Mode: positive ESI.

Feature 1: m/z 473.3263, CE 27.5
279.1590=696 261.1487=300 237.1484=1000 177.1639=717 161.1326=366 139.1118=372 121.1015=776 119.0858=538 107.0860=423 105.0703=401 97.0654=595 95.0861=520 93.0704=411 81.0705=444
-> The ion is C29H45O5+.
Peak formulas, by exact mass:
- 279.1590: C16H23O4+ (loss of C13H22O)
- 261.1487: C16H21O3+
- 237.1484: C14H21O3+
- 177.1639: C13H21+
- 161.1326: C12H17+
- 139.1118: C9H15O+
- 121.1015: C9H13+
- 119.0858: C9H11+
- 107.0860: C8H11+
- 105.0703: C8H9+
- 97.0654: C6H9O+
- 95.0861: C7H11+
- 93.0704: C7H9+
- 81.0705: C6H9+

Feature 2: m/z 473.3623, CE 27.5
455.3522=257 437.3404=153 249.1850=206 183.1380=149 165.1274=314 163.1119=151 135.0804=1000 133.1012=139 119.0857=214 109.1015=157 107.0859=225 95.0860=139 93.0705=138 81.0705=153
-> The ion is C30H49O4+.
Peak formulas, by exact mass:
- 455.3522: C30H47O3+ (loss of H2O)
- 437.3404: C30H45O2+ (loss of 2 H2O)
- 249.1850: C16H25O2+
- 183.1380: C11H19O2+
- 165.1274: C11H17O+
- 163.1119: C11H15O+
- 135.0804: C9H11O+
- 133.1012: C10H13+
- 119.0857: C9H11+
- 109.1015: C8H13+
- 107.0859: C8H11+
- 95.0860: C7H11+
- 93.0705: C7H9+
- 81.0705: C6H9+

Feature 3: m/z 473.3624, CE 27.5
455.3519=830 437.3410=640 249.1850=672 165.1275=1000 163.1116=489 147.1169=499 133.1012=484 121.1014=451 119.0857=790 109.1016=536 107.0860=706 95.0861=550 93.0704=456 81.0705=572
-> Level 3: related to the [M+H-H2O]+ ion of Panaxatriol, CC1(C)CCCC(C)(C2CCC3(C)C2C(O)CC2C4(C)CCC(O)C(C)(C)C4C(O)CC23C)O1, with +O -H2 (+13.9793 Da). Ion formula C30H49O4+. The link is tentative.
Peak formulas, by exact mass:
- 455.3519: C30H47O3+ (loss of H2O)
- 437.3410: C30H45O2+ (loss of 2 H2O)
- 163.1116: C11H15O+
- 147.1169: C11H15+
- 133.1012: C10H13+
- 121.1014: C9H13+
- 119.0857: C9H11+
- 109.1016: C8H13+
- 107.0860: C8H11+
- 95.0861: C7H11+
- 93.0704: C7H9+
- 81.0705: C6H9+

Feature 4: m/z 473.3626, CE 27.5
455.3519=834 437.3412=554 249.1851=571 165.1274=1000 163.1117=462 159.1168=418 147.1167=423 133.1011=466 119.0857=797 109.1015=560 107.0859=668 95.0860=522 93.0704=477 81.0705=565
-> Level 3: related to the [M+H-H2O]+ ion of Panaxatriol, CC1(C)CCCC(C)(C2CCC3(C)C2C(O)CC2C4(C)CCC(O)C(C)(C)C4C(O)CC23C)O1, with +O -H2 (+13.9793 Da). Ion formula C30H49O4+. The scaffold is a hypothesis.
Peak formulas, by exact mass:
- 455.3519: C30H47O3+ (loss of H2O)
- 437.3412: C30H45O2+ (loss of 2 H2O)
- 163.1117: C11H15O+
- 159.1168: C12H15+
- 147.1167: C11H15+
- 133.1011: C10H13+
- 119.0857: C9H11+
- 109.1015: C8H13+
- 107.0859: C8H11+
- 95.0860: C7H11+
- 93.0704: C7H9+
- 81.0705: C6H9+

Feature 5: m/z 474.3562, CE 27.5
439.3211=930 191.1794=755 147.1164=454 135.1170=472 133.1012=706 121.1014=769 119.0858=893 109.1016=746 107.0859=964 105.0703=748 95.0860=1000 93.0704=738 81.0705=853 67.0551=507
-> Likely formula C29H44O4 ([M+NH4]+, ion C29H48NO4+).
Peak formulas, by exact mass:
- 439.3211: C29H43O3+ (loss of H2O + NH3)
- 191.1794: C14H23+
- 147.1164: C11H15+
- 135.1170: C10H15+
- 133.1012: C10H13+
- 121.1014: C9H13+
- 119.0858: C9H11+
- 109.1016: C8H13+
- 107.0859: C8H11+
- 105.0703: C8H9+
- 95.0860: C7H11+
- 93.0704: C7H9+
- 81.0705: C6H9+
- 67.0551: C5H7+

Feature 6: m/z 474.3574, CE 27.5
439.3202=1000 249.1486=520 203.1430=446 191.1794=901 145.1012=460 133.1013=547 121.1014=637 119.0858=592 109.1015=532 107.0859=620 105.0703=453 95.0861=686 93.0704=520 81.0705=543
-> The ion is C29H48NO4+.
Peak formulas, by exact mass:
- 439.3202: C29H43O3+ (loss of H2O + NH3)
- 249.1486: C15H21O3+
- 203.1430: C14H19O+
- 191.1794: C14H23+
- 145.1012: C11H13+
- 133.1013: C10H13+
- 121.1014: C9H13+
- 119.0858: C9H11+
- 109.1015: C8H13+
- 107.0859: C8H11+
- 105.0703: C8H9+
- 95.0861: C7H11+
- 93.0704: C7H9+
- 81.0705: C6H9+

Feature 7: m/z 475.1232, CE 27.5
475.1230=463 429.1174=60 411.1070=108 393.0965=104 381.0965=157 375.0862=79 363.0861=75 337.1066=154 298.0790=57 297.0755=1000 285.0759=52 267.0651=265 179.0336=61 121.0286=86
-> The ion is C23H23O11+.
Peak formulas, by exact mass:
- 475.1230: precursor
- 429.1174: C22H21O9+ (loss of CH2O2)
- 411.1070: C22H19O8+ (loss of CH2O2 + H2O)
- 393.0965: C22H17O7+ (loss of CH6O4)
- 381.0965: C21H17O7+ (loss of C2H6O4)
- 375.0862: C22H15O6+ (loss of CH8O5)
- 363.0861: C21H15O6+ (loss of C2H8O5)
- 337.1066: C20H17O5+ (loss of C3H6O6)
- 297.0755: C17H13O5+ (loss of C6H10O6)
- 285.0759: C16H13O5+ (loss of C7H10O6)
- 267.0651: C16H11O4+
- 179.0336: C9H7O4+
- 121.0286: C7H5O2+

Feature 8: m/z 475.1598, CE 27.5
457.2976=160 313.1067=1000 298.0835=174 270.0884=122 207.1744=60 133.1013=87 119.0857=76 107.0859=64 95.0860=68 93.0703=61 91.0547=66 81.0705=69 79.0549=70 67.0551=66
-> Likely formula C24H26O10 ([M+H]+, ion C24H27O10+).
Peak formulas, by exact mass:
- 313.1067: C18H17O5+ (loss of C6H10O5)
- 298.0835: C17H14O5+•
- 270.0884: C16H14O4+•
- 133.1013: C10H13+
- 119.0857: C9H11+
- 107.0859: C8H11+
- 95.0860: C7H11+
- 93.0703: C7H9+
- 91.0547: C7H7+
- 81.0705: C6H9+
- 79.0549: C6H7+
- 67.0551: C5H7+

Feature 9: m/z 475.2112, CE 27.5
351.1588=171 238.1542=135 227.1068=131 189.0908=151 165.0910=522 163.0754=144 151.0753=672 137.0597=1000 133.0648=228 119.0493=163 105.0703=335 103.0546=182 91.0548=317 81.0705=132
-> The ion is C29H31O6+.
Peak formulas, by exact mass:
- 351.1588: C22H23O4+ (loss of C7H8O2)
- 227.1068: C15H15O2+
- 189.0908: C12H13O2+
- 165.0910: C10H13O2+
- 163.0754: C10H11O2+
- 151.0753: C9H11O2+
- 137.0597: C8H9O2+
- 133.0648: C9H9O+
- 119.0493: C8H7O+
- 105.0703: C8H9+
- 103.0546: C8H7+
- 91.0548: C7H7+
- 81.0705: C6H9+

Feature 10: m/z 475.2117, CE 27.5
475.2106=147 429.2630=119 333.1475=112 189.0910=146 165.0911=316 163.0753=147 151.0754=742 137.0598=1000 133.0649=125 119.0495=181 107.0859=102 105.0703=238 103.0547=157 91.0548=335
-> The ion is C29H31O6+.
Peak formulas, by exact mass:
- 475.2106: precursor
- 189.0910: C12H13O2+
- 165.0911: C10H13O2+
- 163.0753: C10H11O2+
- 151.0754: C9H11O2+
- 137.0598: C8H9O2+
- 133.0649: C9H9O+
- 119.0495: C8H7O+
- 107.0859: C8H11+
- 105.0703: C8H9+
- 103.0547: C8H7+
- 91.0548: C7H7+

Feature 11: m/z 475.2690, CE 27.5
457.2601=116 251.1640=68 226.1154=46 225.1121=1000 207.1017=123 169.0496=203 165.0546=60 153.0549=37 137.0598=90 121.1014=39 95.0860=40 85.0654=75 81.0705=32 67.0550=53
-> Best ion formula, uncertain: C27H39O7+.
Peak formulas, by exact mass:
- 457.2601: C27H37O6+ (loss of H2O)
- 251.1640: C15H23O3+
- 225.1121: C12H17O4+
- 207.1017: C12H15O3+
- 169.0496: C8H9O4+
- 165.0546: C9H9O3+
- 137.0598: C8H9O2+
- 95.0860: C7H11+
- 85.0654: C5H9O+
- 67.0550: C5H7+

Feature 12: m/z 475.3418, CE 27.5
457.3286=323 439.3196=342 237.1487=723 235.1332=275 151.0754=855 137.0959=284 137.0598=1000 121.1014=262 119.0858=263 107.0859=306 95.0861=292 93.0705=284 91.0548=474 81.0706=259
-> Best ion formula, uncertain: C29H47O5+.
Peak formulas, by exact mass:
- 237.1487: C14H21O3+
- 235.1332: C14H19O3+
- 151.0754: C9H11O2+
- 137.0959: C9H13O+
- 137.0598: C8H9O2+
- 121.1014: C9H13+
- 119.0858: C9H11+
- 107.0859: C8H11+
- 95.0861: C7H11+
- 93.0705: C7H9+
- 91.0548: C7H7+
- 81.0706: C6H9+

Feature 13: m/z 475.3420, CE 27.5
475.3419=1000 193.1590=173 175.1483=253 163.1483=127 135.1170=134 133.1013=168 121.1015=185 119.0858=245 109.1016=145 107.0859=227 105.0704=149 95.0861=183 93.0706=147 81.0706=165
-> Best ion formula, uncertain: C29H47O5+.
Peak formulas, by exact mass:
- 475.3419: precursor
- 193.1590: C13H21O+
- 175.1483: C13H19+
- 163.1483: C12H19+
- 135.1170: C10H15+
- 133.1013: C10H13+
- 121.1015: C9H13+
- 119.0858: C9H11+
- 109.1016: C8H13+
- 107.0859: C8H11+
- 105.0704: C8H9+
- 95.0861: C7H11+
- 93.0706: C7H9+
- 81.0706: C6H9+

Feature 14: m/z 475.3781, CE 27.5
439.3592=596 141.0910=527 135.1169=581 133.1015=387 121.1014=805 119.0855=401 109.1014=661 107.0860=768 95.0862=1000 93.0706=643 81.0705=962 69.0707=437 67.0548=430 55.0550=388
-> Level 3: related to the [M+H]+ ion of Dipterocarpol, CC(C)=CCCC(C)(O)C1CCC2(C)C1CCC1C3(C)CCC(=O)C(C)(C)C3CCC12C, with +O2 (+31.9898 Da). Ion C30H51O4+, neutral C30H50O4. Most simply two more oxygens, position undetermined. The scaffold is a hypothesis.
Peak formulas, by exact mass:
- 439.3592: C30H47O2+ (loss of 2 H2O)
- 141.0910: C8H13O2+
- 135.1169: C10H15+
- 133.1015: C10H13+
- 121.1014: C9H13+
- 119.0855: C9H11+
- 109.1014: C8H13+
- 107.0860: C8H11+
- 95.0862: C7H11+
- 93.0706: C7H9+
- 81.0705: C6H9+
- 69.0707: C5H9+
- 67.0548: C5H7+
- 55.0550: C4H7+

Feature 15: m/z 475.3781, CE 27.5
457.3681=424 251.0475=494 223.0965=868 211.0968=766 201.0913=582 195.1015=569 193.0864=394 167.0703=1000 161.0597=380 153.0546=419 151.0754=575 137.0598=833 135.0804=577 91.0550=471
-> The ion is C30H51O4+.
Peak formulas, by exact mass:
- 457.3681: C30H49O3+ (loss of H2O)
- 223.0965: C12H15O4+
- 211.0968: C11H15O4+
- 201.0913: C13H13O2+
- 195.1015: C11H15O3+
- 193.0864: C11H13O3+
- 167.0703: C9H11O3+
- 161.0597: C10H9O2+
- 153.0546: C8H9O3+
- 151.0754: C9H11O2+
- 137.0598: C8H9O2+
- 135.0804: C9H11O+
- 91.0550: C7H7+

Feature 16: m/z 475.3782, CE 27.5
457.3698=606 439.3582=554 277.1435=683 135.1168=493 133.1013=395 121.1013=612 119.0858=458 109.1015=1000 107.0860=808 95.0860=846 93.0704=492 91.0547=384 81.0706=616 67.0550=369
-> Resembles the [M+H]+ spectrum of Dipterocarpol (CC(C)=CCCC(C)(O)C1CCC2(C)C1CCC1C3(C)CCC(=O)C(C)(C)C3CCC12C, m/z 443.3884); the precursor differs by +O2. Likely C30H50O4, observed as [M+H]+. Likely change: two more oxygens. The scaffold is a hypothesis.
Peak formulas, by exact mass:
- 457.3698: C30H49O3+ (loss of H2O)
- 439.3582: C30H47O2+ (loss of 2 H2O)
- 135.1168: C10H15+
- 133.1013: C10H13+
- 121.1013: C9H13+
- 119.0858: C9H11+
- 109.1015: C8H13+
- 107.0860: C8H11+
- 95.0860: C7H11+
- 93.0704: C7H9+
- 91.0547: C7H7+
- 81.0706: C6H9+
- 67.0550: C5H7+

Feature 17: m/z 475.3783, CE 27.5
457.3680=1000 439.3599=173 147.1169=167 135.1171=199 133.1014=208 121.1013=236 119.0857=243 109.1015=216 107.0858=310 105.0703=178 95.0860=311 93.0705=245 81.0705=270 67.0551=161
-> The ion is C30H51O4+.
Peak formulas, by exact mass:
- 457.3680: C30H49O3+ (loss of H2O)
- 147.1169: C11H15+
- 135.1171: C10H15+
- 133.1014: C10H13+
- 121.1013: C9H13+
- 119.0857: C9H11+
- 109.1015: C8H13+
- 107.0858: C8H11+
- 105.0703: C8H9+
- 95.0860: C7H11+
- 93.0705: C7H9+
- 81.0705: C6H9+
- 67.0551: C5H7+

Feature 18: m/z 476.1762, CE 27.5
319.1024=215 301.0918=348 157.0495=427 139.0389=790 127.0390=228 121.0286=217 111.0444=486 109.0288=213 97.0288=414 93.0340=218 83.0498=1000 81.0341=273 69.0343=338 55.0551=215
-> Likely formula C20H26O12 ([M+NH4]+, ion C20H30NO12+). Likely class: Organooxygen compounds.
Peak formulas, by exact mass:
- 319.1024: C13H19O9+ (loss of C7H11NO3)
- 301.0918: C13H17O8+ (loss of C7H13NO4)
- 157.0495: C7H9O4+
- 139.0389: C7H7O3+
- 127.0390: C6H7O3+
- 121.0286: C7H5O2+
- 111.0444: C6H7O2+
- 109.0288: C6H5O2+
- 97.0288: C5H5O2+
- 93.0340: C6H5O+
- 83.0498: C5H7O+
- 81.0341: C5H5O+
- 69.0343: C4H5O+
- 55.0551: C4H7+

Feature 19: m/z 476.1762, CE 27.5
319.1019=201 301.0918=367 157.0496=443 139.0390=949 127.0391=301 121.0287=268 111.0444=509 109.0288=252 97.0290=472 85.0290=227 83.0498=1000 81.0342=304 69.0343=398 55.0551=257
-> Likely formula C20H26O12 ([M+NH4]+, ion C20H30NO12+). Likely class: Organooxygen compounds.
Peak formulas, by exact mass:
- 319.1019: C13H19O9+ (loss of C7H11NO3)
- 301.0918: C13H17O8+ (loss of C7H13NO4)
- 157.0496: C7H9O4+
- 139.0390: C7H7O3+
- 127.0391: C6H7O3+
- 121.0287: C7H5O2+
- 111.0444: C6H7O2+
- 109.0288: C6H5O2+
- 97.0290: C5H5O2+
- 85.0290: C4H5O2+
- 83.0498: C5H7O+
- 81.0342: C5H5O+
- 69.0343: C4H5O+
- 55.0551: C4H7+

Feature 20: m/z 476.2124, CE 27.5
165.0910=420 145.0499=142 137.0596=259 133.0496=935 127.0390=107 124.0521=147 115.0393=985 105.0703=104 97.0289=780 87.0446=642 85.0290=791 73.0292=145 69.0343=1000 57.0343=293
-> Likely formula C21H30O11 ([M+NH4]+, ion C21H34NO11+). Likely class: Organooxygen compounds.
Peak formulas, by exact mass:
- 165.0910: C10H13O2+
- 145.0499: C6H9O4+
- 137.0596: C8H9O2+
- 133.0496: C5H9O4+
- 127.0390: C6H7O3+
- 124.0521: C7H8O2+•
- 115.0393: C5H7O3+
- 105.0703: C8H9+
- 97.0289: C5H5O2+
- 87.0446: C4H7O2+
- 85.0290: C4H5O2+
- 73.0292: C3H5O2+
- 69.0343: C4H5O+
- 57.0343: C3H5O+
Structure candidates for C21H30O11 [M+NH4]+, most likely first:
- 2-Methoxy-4-allylphenyl 6-O-apio-furanosyl-glucopyranoside, C=CCc1ccc(OC2OC(COC3OCC(O)(CO)C3O)C(O)C(O)C2O)c(OC)c1 50%
- Gein, C=CCc1ccc(OC2OC(COC3OCC(O)C(O)C3O)C(O)C(O)C2O)c(OC)c1 4%
- something else 46%

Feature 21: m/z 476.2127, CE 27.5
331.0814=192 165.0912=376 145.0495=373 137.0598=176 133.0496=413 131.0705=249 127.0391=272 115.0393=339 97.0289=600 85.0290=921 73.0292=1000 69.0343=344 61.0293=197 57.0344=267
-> Likely formula C21H30O11 ([M+NH4]+, ion C21H34NO11+).
Peak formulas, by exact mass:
- 165.0912: C10H13O2+
- 145.0495: C6H9O4+
- 137.0598: C8H9O2+
- 133.0496: C5H9O4+
- 131.0705: C6H11O3+
- 127.0391: C6H7O3+
- 115.0393: C5H7O3+
- 97.0289: C5H5O2+
- 85.0290: C4H5O2+
- 73.0292: C3H5O2+
- 69.0343: C4H5O+
- 61.0293: C2H5O2+
- 57.0344: C3H5O+
Structure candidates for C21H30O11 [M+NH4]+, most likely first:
- Gein, C=CCc1ccc(OC2OC(COC3OCC(O)C(O)C3O)C(O)C(O)C2O)c(OC)c1 44%
- something else 56%

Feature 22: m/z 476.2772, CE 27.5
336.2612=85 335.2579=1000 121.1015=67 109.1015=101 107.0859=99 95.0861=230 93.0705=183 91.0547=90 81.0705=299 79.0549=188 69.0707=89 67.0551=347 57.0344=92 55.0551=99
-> Fragments are those of a lysophosphatidylethanolamine. Mass fits LPE 18:3, C23H42NO7P, as [M+H]+.
Peak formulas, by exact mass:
- 335.2579: C21H35O3+ (loss of C2H8NO4P)
- 121.1015: C9H13+
- 109.1015: C8H13+
- 107.0859: C8H11+
- 95.0861: C7H11+
- 93.0705: C7H9+
- 91.0547: C7H7+
- 81.0705: C6H9+
- 79.0549: C6H7+
- 69.0707: C5H9+
- 67.0551: C5H7+
- 57.0344: C3H5O+
- 55.0551: C4H7+

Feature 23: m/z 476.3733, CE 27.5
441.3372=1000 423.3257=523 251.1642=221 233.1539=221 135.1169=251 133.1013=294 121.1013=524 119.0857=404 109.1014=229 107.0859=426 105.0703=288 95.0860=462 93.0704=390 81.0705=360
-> Likely formula C29H46O4 ([M+NH4]+, ion C29H50NO4+). Likely class: Prenol lipids.
Peak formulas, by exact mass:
- 441.3372: C29H45O3+ (loss of H2O + NH3)
- 423.3257: C29H43O2+ (loss of 2 H2O + NH3)
- 251.1642: C15H23O3+
- 233.1539: C15H21O2+
- 135.1169: C10H15+
- 133.1013: C10H13+
- 121.1013: C9H13+
- 119.0857: C9H11+
- 109.1014: C8H13+
- 107.0859: C8H11+
- 105.0703: C8H9+
- 95.0860: C7H11+
- 93.0704: C7H9+
- 81.0705: C6H9+

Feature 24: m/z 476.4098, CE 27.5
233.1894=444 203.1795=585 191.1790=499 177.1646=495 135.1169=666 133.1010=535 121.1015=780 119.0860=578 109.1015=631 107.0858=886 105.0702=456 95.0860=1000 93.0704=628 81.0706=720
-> Likely formula C30H50O3 ([M+NH4]+, ion C30H54NO3+).
Peak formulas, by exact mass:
- 233.1894: C16H25O+
- 203.1795: C15H23+
- 191.1790: C14H23+
- 177.1646: C13H21+
- 135.1169: C10H15+
- 133.1010: C10H13+
- 121.1015: C9H13+
- 119.0860: C9H11+
- 109.1015: C8H13+
- 107.0858: C8H11+
- 105.0702: C8H9+
- 95.0860: C7H11+
- 93.0704: C7H9+
- 81.0706: C6H9+

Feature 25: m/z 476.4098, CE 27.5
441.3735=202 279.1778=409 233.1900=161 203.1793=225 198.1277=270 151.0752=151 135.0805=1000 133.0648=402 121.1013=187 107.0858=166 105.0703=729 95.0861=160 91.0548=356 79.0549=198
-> The ion is C30H54NO3+.
Peak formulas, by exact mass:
- 441.3735: C30H49O2+ (loss of H2O + NH3)
- 233.1900: C16H25O+
- 203.1793: C15H23+
- 198.1277: C14H16N+
- 151.0752: C9H11O2+
- 135.0805: C9H11O+
- 133.0648: C9H9O+
- 121.1013: C9H13+
- 107.0858: C8H11+
- 105.0703: C8H9+
- 95.0861: C7H11+
- 91.0548: C7H7+
- 79.0549: C6H7+

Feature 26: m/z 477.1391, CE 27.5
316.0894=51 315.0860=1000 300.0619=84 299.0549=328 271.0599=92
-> Likely formula C23H24O11 ([M+H]+, ion C23H25O11+).
Peak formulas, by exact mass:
- 315.0860: C17H15O6+ (loss of C6H10O5)
- 299.0549: C16H11O6+ (loss of C7H14O5)
- 271.0599: C15H11O5+

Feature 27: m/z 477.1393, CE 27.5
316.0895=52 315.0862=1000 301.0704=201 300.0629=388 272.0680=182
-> Likely formula C23H24O11 ([M+H]+, ion C23H25O11+).
Peak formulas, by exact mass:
- 315.0862: C17H15O6+ (loss of C6H10O5)
- 301.0704: C16H13O6+ (loss of C7H12O5)
- 300.0629: C16H12O6+•
- 272.0680: C15H12O5+•

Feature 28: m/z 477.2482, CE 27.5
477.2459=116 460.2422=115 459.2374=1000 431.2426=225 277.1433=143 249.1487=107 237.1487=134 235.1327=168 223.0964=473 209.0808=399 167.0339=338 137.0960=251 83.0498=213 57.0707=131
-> The ion is C26H37O8+.
Peak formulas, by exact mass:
- 477.2459: precursor
- 459.2374: C26H35O7+ (loss of H2O)
- 431.2426: C25H35O6+ (loss of CH2O2)
- 277.1433: C16H21O4+
- 249.1487: C15H21O3+
- 237.1487: C14H21O3+
- 235.1327: C14H19O3+
- 223.0964: C12H15O4+
- 209.0808: C11H13O4+
- 167.0339: C8H7O4+
- 137.0960: C9H13O+
- 83.0498: C5H7O+
- 57.0707: C4H9+
Structure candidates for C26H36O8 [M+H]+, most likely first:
- Terreustoxin A, C=C1CC2C3(C)CCC(=O)C(C)(C)C3C(O)C(O)C2(C)C2C(=O)OC(C)(C(=O)OC)C(=O)C12C 14%
- something else 86%

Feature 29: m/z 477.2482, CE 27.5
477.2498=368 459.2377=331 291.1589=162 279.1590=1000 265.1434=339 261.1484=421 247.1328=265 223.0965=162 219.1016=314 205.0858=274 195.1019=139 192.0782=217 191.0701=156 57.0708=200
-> Likely formula C26H36O8 ([M+H]+, ion C26H37O8+).
Peak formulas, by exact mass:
- 477.2498: precursor
- 459.2377: C26H35O7+ (loss of H2O)
- 291.1589: C17H23O4+ (loss of C9H14O4)
- 279.1590: C16H23O4+ (loss of C10H14O4)
- 265.1434: C15H21O4+
- 261.1484: C16H21O3+
- 247.1328: C15H19O3+
- 223.0965: C12H15O4+
- 219.1016: C13H15O3+
- 205.0858: C12H13O3+
- 195.1019: C11H15O3+
- 192.0782: C11H12O3+•
- 191.0701: C11H11O3+
- 57.0708: C4H9+

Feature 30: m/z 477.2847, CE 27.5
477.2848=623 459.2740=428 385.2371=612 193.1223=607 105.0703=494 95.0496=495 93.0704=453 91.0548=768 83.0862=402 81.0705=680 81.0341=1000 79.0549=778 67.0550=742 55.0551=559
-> The ion is C27H41O7+.
Peak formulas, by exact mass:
- 477.2848: precursor
- 459.2740: C27H39O6+ (loss of H2O)
- 385.2371: C24H33O4+ (loss of C3H8O3)
- 193.1223: C12H17O2+
- 105.0703: C8H9+
- 95.0496: C6H7O+
- 93.0704: C7H9+
- 91.0548: C7H7+
- 83.0862: C6H11+
- 81.0705: C6H9+
- 81.0341: C5H5O+
- 79.0549: C6H7+
- 67.0550: C5H7+
- 55.0551: C4H7+

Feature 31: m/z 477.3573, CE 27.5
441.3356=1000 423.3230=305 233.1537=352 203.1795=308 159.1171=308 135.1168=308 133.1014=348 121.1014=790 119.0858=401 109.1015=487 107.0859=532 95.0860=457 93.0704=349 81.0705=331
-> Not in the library, but it fragments like Methyl Deoxycholate (COC(=O)CCC(C)C1CCC2C3CCC4CC(O)CCC4(C)C3CC(O)C12C) offset by +70.0419 = +C4H6O. Formula C29H48O5, [M+H]+. The link is tentative.
Peak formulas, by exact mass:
- 441.3356: C29H45O3+ (loss of 2 H2O)
- 233.1537: C15H21O2+
- 203.1795: C15H23+
- 159.1171: C12H15+
- 135.1168: C10H15+
- 133.1014: C10H13+
- 121.1014: C9H13+
- 119.0858: C9H11+
- 109.1015: C8H13+
- 107.0859: C8H11+
- 95.0860: C7H11+
- 93.0704: C7H9+
- 81.0705: C6H9+

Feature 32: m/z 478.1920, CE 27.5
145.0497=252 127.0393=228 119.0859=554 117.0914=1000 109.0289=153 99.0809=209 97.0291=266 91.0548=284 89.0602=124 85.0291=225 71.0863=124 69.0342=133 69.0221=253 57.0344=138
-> Likely formula C20H28O12 ([M+NH4]+, ion C20H32NO12+).
Peak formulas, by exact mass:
- 145.0497: C6H9O4+
- 127.0393: C6H7O3+
- 119.0859: C9H11+
- 117.0914: C6H13O2+
- 109.0289: C6H5O2+
- 99.0809: C6H11O+
- 97.0291: C5H5O2+
- 91.0548: C7H7+
- 89.0602: C4H9O2+
- 85.0291: C4H5O2+
- 71.0863: C5H11+
- 69.0342: C4H5O+
- 57.0344: C3H5O+

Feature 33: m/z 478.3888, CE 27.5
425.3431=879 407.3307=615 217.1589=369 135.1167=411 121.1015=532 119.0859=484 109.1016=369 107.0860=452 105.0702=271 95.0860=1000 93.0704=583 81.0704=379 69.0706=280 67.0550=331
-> The ion is C29H52NO4+.
Peak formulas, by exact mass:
- 425.3431: C29H45O2+ (loss of 2 H2O + NH3)
- 407.3307: C29H43O+ (loss of H9NO3)
- 217.1589: C15H21O+
- 135.1167: C10H15+
- 121.1015: C9H13+
- 119.0859: C9H11+
- 109.1016: C8H13+
- 107.0860: C8H11+
- 105.0702: C8H9+
- 95.0860: C7H11+
- 93.0704: C7H9+
- 81.0704: C6H9+
- 69.0706: C5H9+
- 67.0550: C5H7+

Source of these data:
Source given for the study: Callistemon rigidus
Mass spectrometer: Q Exactive
Dataset: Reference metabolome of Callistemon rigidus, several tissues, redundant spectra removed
